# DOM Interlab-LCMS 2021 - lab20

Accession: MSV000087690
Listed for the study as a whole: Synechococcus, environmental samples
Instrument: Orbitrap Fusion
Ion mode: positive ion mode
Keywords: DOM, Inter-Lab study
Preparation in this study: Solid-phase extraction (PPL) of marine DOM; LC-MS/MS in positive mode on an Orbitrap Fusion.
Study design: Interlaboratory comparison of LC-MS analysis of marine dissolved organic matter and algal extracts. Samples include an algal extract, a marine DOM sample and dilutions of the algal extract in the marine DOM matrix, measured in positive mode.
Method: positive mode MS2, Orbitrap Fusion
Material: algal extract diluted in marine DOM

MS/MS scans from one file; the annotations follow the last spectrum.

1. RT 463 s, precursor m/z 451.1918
strong (>30%): 451.1891 [precursor]
medium (5-30%): 299.1244 [C18H19O4+] 313.1398 [C19H21O4+] 341.1347 [C20H21O5+] 359.1445 [C20H23O6+ loss of C3H8O3] 373.1606 [C21H25O6+ loss of C2H6O3] 373.1969 [C22H29O5+ loss of CH2O4] 387.1395 [C21H23O7+ loss of C2H8O2] 391.1703 [C21H27O7+ loss of C2H4O2] 401.1551 [C22H25O7+ loss of CH6O2] 401.1915 419.1651 [C22H27O8+ loss of CH4O] 419.2017 433.1808 [C23H29O8+ loss of H2O]
2. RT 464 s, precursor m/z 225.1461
strong (>30%): 147.1151 [C11H15+ loss of C2H6O3] 151.1099 [C10H15O+ loss of C3H6O2] 165.1254 [C11H17O+ loss of C2H4O2] 175.1097 [C12H15O+ loss of CH6O2] 193.1199 [C12H17O2+ loss of CH4O] 225.1458 [precursor]
medium (5-30%): 123.0791 [C8H11O+] 133.0997 [C10H13+ loss of C3H8O3] 157.0993 [C12H13+ loss of CH8O3] 207.1355 [C13H19O2+ loss of H2O]
weak (<5%): 123.1154 133.0634 147.0788 [C10H11O+ loss of C3H10O2] 165.0892 [C10H13O2+ loss of C3H8O]
3. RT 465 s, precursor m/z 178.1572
strong (>30%): 178.1567 [precursor]
medium (5-30%): 133.0995 [C10H13+ loss of C2H7N] 162.1256 [C11H16N+ loss of CH4] 176.1412
weak (<5%): 120.0793 [C8H10N+ loss of C4H10] 134.0947 [C9H12N+ loss of C3H8] 136.0740 136.1104 [C9H14N+ loss of C3H6] 137.0773 148.1103 [C10H14N+ loss of C2H6] 149.1179 160.1100 163.1333
4. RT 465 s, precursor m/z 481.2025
strong (>30%): 481.1995 [precursor]
medium (5-30%): 311.1244 357.1287 371.1443 [C21H23O6+] 371.1811 [C22H27O5+] 389.1556 [C21H25O7+ loss of C3H8O3] 403.1710 [C22H27O7+ loss of C2H6O3] 417.1496 [C22H25O8+ loss of C2H8O2] 421.1807 [C22H29O8+ loss of C2H4O2] 431.1653 [C23H27O8+ loss of CH6O2] 431.2014 449.1756 [C23H29O9+ loss of CH4O] 449.2120 463.1906 [C24H31O9+ loss of H2O]
5. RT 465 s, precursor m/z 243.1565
strong (>30%): 147.1150 [C11H15+ loss of C2H8O4] 151.1099 [C10H15O+ loss of C3H8O3] 165.1254 [C11H17O+ loss of C2H6O3] 175.1096 [C12H15O+ loss of CH8O3] 193.1199 [C12H17O2+ loss of CH6O2] 225.1458 [C13H21O3+ loss of H2O]
medium (5-30%): 121.0997 [C9H13+] 123.0790 [C8H11O+] 123.1154 [C9H15+] 133.0996 [C10H13+] 157.0993 [C12H13+ loss of CH10O4] 183.1145 211.1301 [C12H19O3+ loss of CH4O] 229.1406 [C12H21O4+ loss of CH2]
6. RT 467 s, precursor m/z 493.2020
strong (>30%): 493.1992 [precursor]
medium (5-30%): 401.1551 [C22H25O7+ loss of C3H8O3] 443.1652 [C24H27O8+ loss of CH6O2] 443.2017 461.1746 [C24H29O9+ loss of CH4O] 461.2119 475.1903 [C25H31O9+ loss of H2O] 475.2274
weak (<5%): 355.1496 [C21H23O5+] 383.1444 [C22H23O6+] 383.1811 [C23H27O5+] 401.1914 [C23H29O6+ loss of C2H4O4] 415.1707 [C23H27O7+ loss of C2H6O3] 429.1495 [C23H25O8+ loss of C2H8O2]
7. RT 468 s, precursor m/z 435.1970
strong (>30%): 435.1947 [precursor]
medium (5-30%): 283.1296 [C18H19O3+] 289.2899 297.1449 [C19H21O3+] 315.1551 [C19H23O4+] 325.1400 [C20H21O4+] 329.1706 [C20H25O4+] 343.1497 [C20H23O5+ loss of C3H8O3] 357.1658 [C21H25O5+ loss of C2H6O3] 371.1442 [C21H23O6+ loss of C2H8O2] 375.1753 [C21H27O6+ loss of C2H4O2] 385.1605 [C22H25O6+ loss of CH6O2] 403.1706 [C22H27O7+ loss of CH4O] 417.1861 [C23H29O7+ loss of H2O]
8. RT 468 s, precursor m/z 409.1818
strong (>30%): 409.1791 [precursor]
medium (5-30%): 257.1142 [C16H17O3+] 271.1295 [C17H19O3+] 285.1089 289.1399 [C17H21O4+] 299.1245 [C18H19O4+] 317.1347 [C18H21O5+ loss of C3H8O3] 331.1502 [C19H23O5+ loss of C2H6O3] 345.1296 [C19H21O6+ loss of C2H8O2] 349.1599 [C19H25O6+ loss of C2H4O2] 359.1448 [C20H23O6+ loss of CH6O2] 359.1812 377.1552 [C20H25O7+ loss of CH4O] 377.1917

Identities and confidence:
1 (451.1918): Ion C23H31O9+, likely [M+H]+ of C23H30O9; structure open.
2 (225.1461): The ion is C13H21O3+. Co-elutes with 5, which gives this ion as a fragment: possibly formed in the source.
3 (178.1572): Ion C12H20N+, likely [M+H]+ of C12H19N; structure open. Class: Benzene and substituted derivatives.
Candidates for C12H19N [M+H]+, with the chance of each: 2,6-Diisopropylaniline, CC(C)c1cccc(C(C)C)c1N (0.31) | something else (0.69)
4 (481.2025): C24H33O10+ fits the precursor and fragments; [M+H]+ of C24H32O10. Structure not assigned.
5 (243.1565): Ion C13H23O4+, likely [M+H]+ of C13H22O4; structure open.
6 (493.2020): The ion is C25H33O10+.
7 (435.1970): The ion is C23H31O8+.
8 (409.1818): Ion C21H29O8+, likely [M+H]+ of C21H28O8; structure open.
